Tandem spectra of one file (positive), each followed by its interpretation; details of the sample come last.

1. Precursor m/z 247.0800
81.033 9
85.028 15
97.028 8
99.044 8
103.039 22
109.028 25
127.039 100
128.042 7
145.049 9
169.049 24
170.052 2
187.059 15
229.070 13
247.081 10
Composition C10H15O7+; not identified further. Retention 12.9 min.
Peak assignments: 81.033 C5H5O+ (C5H10O6 lost) | 85.028 C4H5O2+ (C6H10O5 lost) | 97.028 C5H5O2+ (C5H10O5 lost) | 99.044 C5H7O2+ (C5H8O5 lost) | 103.039 C4H7O3+ (C6H8O4 lost) | 109.028 C6H5O2+ (C4H10O5 lost) | 127.039 C6H7O3+ (C4H8O4 lost) | 145.049 C6H9O4+ (C4H6O3 lost) | 169.049 C8H9O4+ (C2H6O3 lost) | 187.059 C8H11O5+ (C2H4O2 lost) | 229.070 C10H13O6+ (H2O lost) | 247.081 precursor

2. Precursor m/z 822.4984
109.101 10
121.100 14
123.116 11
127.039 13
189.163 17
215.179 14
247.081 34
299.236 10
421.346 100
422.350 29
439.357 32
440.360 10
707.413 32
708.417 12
Likely formula C44H68O13 ([M+NH4]+, ion C44H72NO13+). Likely class: Prenol lipids. Retention 12.8 min.
Peak assignments: 109.101 C8H13+ | 121.100 C9H13+ | 123.116 C9H15+ | 127.039 C6H7O3+ | 189.163 C14H21+ | 215.179 C16H23+ | 247.081 C10H15O7+ | 299.236 C21H31O+ | 421.346 C30H45O+ | 439.357 C30H47O2+ | 707.413 C42H59O9+ (C2H13NO4 lost)

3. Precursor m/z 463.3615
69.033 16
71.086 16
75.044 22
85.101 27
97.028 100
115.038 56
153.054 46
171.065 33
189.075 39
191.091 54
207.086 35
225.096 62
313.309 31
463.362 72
Likely formula C25H50O7 ([M+H]+, ion C25H51O7+). Retention 12.6 min.
Peak assignments: 69.033 C4H5O+ | 71.086 C5H11+ | 75.044 C3H7O2+ | 85.101 C6H13+ | 97.028 C5H5O2+ | 115.038 C5H7O3+ | 153.054 C8H9O3+ | 171.065 C8H11O4+ | 189.075 C8H13O5+ | 191.091 C8H15O5+ | 207.086 C8H15O6+ | 225.096 C8H17O7+ | 313.309 C20H41O2+ (C5H10O5 lost) | 463.362 precursor
Candidates for C25H50O7 [M+H]+, with the chance of each: sacrotride A, CCCCCCC(C)CCCCCCCCCOCC(O)COC1C(O)C(O)C(O)C1O: 0.26 | CC(C)CCCCCCCCCCCCCCOCC(O)COC1C(O)C(O)C(O)C1O: 0.13 | something else: 0.61

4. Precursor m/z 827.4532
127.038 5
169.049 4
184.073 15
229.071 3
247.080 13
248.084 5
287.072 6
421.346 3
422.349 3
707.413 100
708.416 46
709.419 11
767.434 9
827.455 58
Likely formula C44H68O13 ([M+Na]+, ion C44H68NaO13+). Likely class: Prenol lipids. Retention 13.1 min.
Peak assignments: 127.038 C6H7O3+ | 184.073 C9H12O4+• | 247.080 C10H15O7+ | 287.072 C10H16NaO8+ | 827.455 precursor

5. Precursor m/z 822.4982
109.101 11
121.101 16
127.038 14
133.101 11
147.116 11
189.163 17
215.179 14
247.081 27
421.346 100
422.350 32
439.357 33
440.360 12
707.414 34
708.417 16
Likely formula C44H68O13 ([M+NH4]+, ion C44H72NO13+). Likely class: Prenol lipids. Retention 12.8 min.
Peak assignments: 109.101 C8H13+ | 121.101 C9H13+ | 127.038 C6H7O3+ | 133.101 C10H13+ | 147.116 C11H15+ | 189.163 C14H21+ | 215.179 C16H23+ | 247.081 C10H15O7+ | 421.346 C30H45O+ | 439.357 C30H47O2+ | 707.414 C42H59O9+ (C2H13NO4 lost)

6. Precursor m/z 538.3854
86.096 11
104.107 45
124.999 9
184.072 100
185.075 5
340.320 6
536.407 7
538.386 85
Fragments are those of a lysophosphatidylcholine. Mass fits LPC 19:0, C27H56NO7P, as [M+H]+. Retention 12.6 min.
Peak assignments: 86.096 C5H12N+ | 104.107 C5H14NO+ | 124.999 C2H6O4P+ | 184.072 C5H15NO4P+ | 340.320 C21H42NO2+ (C6H15O5P lost) | 538.386 precursor

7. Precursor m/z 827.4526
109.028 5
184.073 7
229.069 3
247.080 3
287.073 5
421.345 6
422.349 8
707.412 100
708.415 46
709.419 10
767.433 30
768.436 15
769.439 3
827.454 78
Likely formula C44H68O13 ([M+Na]+, ion C44H68NaO13+). Likely class: Prenol lipids. Retention 12.6 min.
Peak assignments: 109.028 C6H5O2+ | 287.073 C10H16NaO8+ | 421.345 C30H45O+ | 767.433 C42H64NaO11+ (C2H4O2 lost) | 827.454 precursor

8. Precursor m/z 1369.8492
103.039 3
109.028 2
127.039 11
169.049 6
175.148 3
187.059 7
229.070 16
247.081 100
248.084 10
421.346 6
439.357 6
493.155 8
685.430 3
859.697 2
No confident match or formula. Retention 12.9 min.

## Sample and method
Organism or sample type: Melophlus (sponge)
Study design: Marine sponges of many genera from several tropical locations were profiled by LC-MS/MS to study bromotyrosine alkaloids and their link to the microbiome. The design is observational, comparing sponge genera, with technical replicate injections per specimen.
Setting: Guam
Material: frozen sponge tissue
Extract: dichloromethane-methanol (1:1)
Method: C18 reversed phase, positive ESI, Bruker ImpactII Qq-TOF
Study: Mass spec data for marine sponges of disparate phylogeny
Tags: Marine sponge, Natural products
